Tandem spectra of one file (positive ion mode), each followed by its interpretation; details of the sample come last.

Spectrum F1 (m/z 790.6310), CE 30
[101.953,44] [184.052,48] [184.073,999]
[M+H]+ of PC 36:0, C44H88NO8P (rule-based lipid annotation). tR 16.9 min.
Peak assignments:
- 184.073: C5H15NO4P+

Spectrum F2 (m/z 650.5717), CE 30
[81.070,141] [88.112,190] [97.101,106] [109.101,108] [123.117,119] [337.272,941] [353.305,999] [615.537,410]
Ion C40H76NO5+, likely [M+NH4]+ of C40H72O5; structure open. Class: Glycerolipids. Confidence 0.97. tR 16.9 min.
Peak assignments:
- 353.305: C22H41O3+
- 337.272: C21H37O3+
- 123.117: C9H15+
- 109.101: C8H13+
- 97.101: C7H13+
- 81.070: C6H9+

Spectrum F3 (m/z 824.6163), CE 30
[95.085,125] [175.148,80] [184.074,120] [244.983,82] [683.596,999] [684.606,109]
Composition C47H87NO8P+; not identified further. Class: Glycerophospholipids. Confidence 0.99. tR 17.0 min.
Peak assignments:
- 684.606: C41H83NO4P+
- 683.596: C45H79O4+
- 244.983: C8H6O7P+
- 175.148: C13H19+
- 95.085: C7H11+

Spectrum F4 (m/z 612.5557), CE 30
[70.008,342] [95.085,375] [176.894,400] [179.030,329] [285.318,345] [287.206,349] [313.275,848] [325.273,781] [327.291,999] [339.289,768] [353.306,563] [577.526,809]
Composition C37H74NO5+; not identified further. Class: Glycerolipids. Confidence 1.00. tR 17.0 min.
Peak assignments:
- 339.289: C21H39O3+
- 327.291: C23H37N+•
- 325.273: C20H37O3+
- 313.275: C22H35N+•
- 95.085: C7H11+

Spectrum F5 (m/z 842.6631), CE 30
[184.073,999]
Ion C48H93NO8P+, likely [M+H]+ of C48H92NO8P; structure open. Class: Glycerophospholipids. Confidence 0.90. tR 17.2 min.
Peak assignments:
- 184.073: C5H15NO4P+

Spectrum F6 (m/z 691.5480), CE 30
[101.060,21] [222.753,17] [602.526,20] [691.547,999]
Ion C40H76NaO7+, likely [M+Na]+ of C40H76O7; structure open. Another ion of the same compound would help confirm this. Confidence 0.93. tR 17.2 min.
Peak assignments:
- 691.547: precursor
- 602.526: C39H70O4+•
- 101.060: C5H9O2+

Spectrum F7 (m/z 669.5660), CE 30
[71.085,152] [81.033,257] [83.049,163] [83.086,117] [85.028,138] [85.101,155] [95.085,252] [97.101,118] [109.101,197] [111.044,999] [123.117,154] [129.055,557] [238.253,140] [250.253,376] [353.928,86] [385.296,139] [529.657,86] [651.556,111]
Ion C40H77O7+, likely [M+H]+ of C40H76O7; structure open. Confidence 0.96. tR 17.3 min.
Peak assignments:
- 651.556: C40H75O6+ loss of H2O
- 129.055: C6H9O3+
- 123.117: C9H15+
- 111.044: C6H7O2+
- 109.101: C8H13+
- 97.101: C7H13+
- 95.085: C7H11+
- 85.101: C6H13+
- 85.028: C4H5O2+
- 83.086: C6H11+
- 83.049: C5H7O+
- 81.033: C5H5O+
- 71.085: C5H11+

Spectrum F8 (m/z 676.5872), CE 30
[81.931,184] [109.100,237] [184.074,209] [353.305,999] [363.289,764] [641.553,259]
Tentative composition C42H78NO5+. tR 17.3 min.
Peak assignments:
- 363.289: C23H39O3+
- 353.305: C22H41O3+
- 109.100: C8H13+

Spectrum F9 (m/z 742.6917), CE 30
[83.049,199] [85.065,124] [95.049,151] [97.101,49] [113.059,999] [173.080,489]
Best formula C45H88O6 as [M+NH4]+; not identified further. tR 17.3 min.
Peak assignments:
- 173.080: C8H13O4+
- 113.059: C6H9O2+
- 97.101: C7H13+
- 95.049: C6H7O+
- 85.065: C5H9O+
- 83.049: C5H7O+

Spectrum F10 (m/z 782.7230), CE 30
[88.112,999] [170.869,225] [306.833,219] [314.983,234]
Composition C48H96NO6+; not identified further. Confidence 0.95. tR 17.4 min.

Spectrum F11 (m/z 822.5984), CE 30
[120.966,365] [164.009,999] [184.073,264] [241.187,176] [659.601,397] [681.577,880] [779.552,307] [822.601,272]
Composition C45H86NNaO8P+; not identified further. Class: Glycerophospholipids. Confidence 0.92. tR 17.5 min.
Peak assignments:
- 822.601: precursor
- 681.577: C43H78NaO4+
- 164.009: C2H8NNaO4P+

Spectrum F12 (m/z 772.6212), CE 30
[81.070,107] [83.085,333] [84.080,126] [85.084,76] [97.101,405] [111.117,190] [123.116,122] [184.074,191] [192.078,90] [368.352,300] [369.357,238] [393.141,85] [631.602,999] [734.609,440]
Composition C44H87NO7P+; not identified further. Confidence 0.97. tR 17.5 min.
Peak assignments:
- 631.602: C42H79O3+
- 368.352: C23H46NO2+
- 192.078: C7H15NO3P+
- 184.074: C5H15NO4P+
- 123.116: C9H15+
- 111.117: C8H15+
- 97.101: C7H13+
- 84.080: C5H10N+
- 83.085: C6H11+
- 81.070: C6H9+

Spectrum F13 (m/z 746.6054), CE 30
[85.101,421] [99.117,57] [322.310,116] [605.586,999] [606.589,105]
Ion C42H85NO7P+, likely [M+H]+ of C42H84NO7P; structure open. Class: Glycerophospholipids. Confidence 1.00. tR 17.6 min.
Peak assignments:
- 605.586: C40H77O3+
- 322.310: C21H40NO+
- 99.117: C7H15+
- 85.101: C6H13+

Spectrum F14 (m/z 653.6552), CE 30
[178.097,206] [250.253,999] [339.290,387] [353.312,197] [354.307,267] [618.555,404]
Ion C41H85N2O3+, likely [M+NH4]+ of C41H81NO3; structure open. Confidence 0.92. tR 17.8 min.
Peak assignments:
- 339.290: C21H39O3+
- 250.253: C17H32N+

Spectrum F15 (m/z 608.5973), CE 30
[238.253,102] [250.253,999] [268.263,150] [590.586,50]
Ion C39H78NO3+, likely [M+H]+ of C39H77NO3; structure open. Class: Sphingolipids. Confidence 1.00. tR 17.8 min.
Peak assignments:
- 590.586: C39H76NO2+ loss of H2O
- 268.263: C17H34NO+
- 250.253: C17H32N+
- 238.253: C16H32N+

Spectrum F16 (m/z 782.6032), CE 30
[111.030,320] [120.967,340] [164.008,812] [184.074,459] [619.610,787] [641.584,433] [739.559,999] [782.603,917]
Composition C43H86NNaO7P+; not identified further. Confidence 0.96. tR 18.0 min.
Peak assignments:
- 782.603: precursor
- 739.559: C41H81NaO7P+ loss of C2H5N
- 641.584: C41H78NaO3+
- 164.008: C2H8NNaO4P+

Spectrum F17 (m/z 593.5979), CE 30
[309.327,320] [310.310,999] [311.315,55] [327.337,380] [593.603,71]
Composition C38H77N2O2+; not identified further. Class: Fatty Acyls. Confidence 1.00. tR 18.0 min.
Peak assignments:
- 593.603: precursor
- 327.337: C20H43N2O+
- 310.310: C20H40NO+
- 309.327: C20H41N2+

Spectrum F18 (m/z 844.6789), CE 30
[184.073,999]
[M+H]+ of PC 40:1, C48H94NO8P (rule-based lipid annotation). tR 18.0 min.
Peak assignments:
- 184.073: C5H15NO4P+

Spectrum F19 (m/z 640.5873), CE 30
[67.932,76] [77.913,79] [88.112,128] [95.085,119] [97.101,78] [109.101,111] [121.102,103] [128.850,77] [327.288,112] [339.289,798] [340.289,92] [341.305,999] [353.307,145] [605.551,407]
Composition C39H78NO5+; not identified further. Class: Glycerolipids. Confidence 1.00. tR 18.2 min.
Peak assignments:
- 341.305: C21H41O3+
- 339.289: C21H39O3+
- 121.102: C9H13+
- 109.101: C8H13+
- 97.101: C7H13+
- 95.085: C7H11+

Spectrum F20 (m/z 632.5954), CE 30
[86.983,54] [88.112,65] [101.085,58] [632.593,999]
Lipid Cer 39:0;O2 (C39H79NO3, [M+Na]+); chains and positions are not fixed. Another ion of the same compound would help confirm this. Confidence 0.92. tR 18.2 min.
Peak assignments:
- 632.593: precursor
- 88.112: C5H14N+

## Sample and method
Source: Caenorhabditis elegans
Acquired on: Thermo Orbitrap ID-X Tribrid
Time: day 1 adult
Material: whole worms (day 1 adults)
Genotype: osm-8(dr170) mutant
Method: positive mode lipidomics, C18
Medium: NGM plates with OP50, 51 mM NaCl
This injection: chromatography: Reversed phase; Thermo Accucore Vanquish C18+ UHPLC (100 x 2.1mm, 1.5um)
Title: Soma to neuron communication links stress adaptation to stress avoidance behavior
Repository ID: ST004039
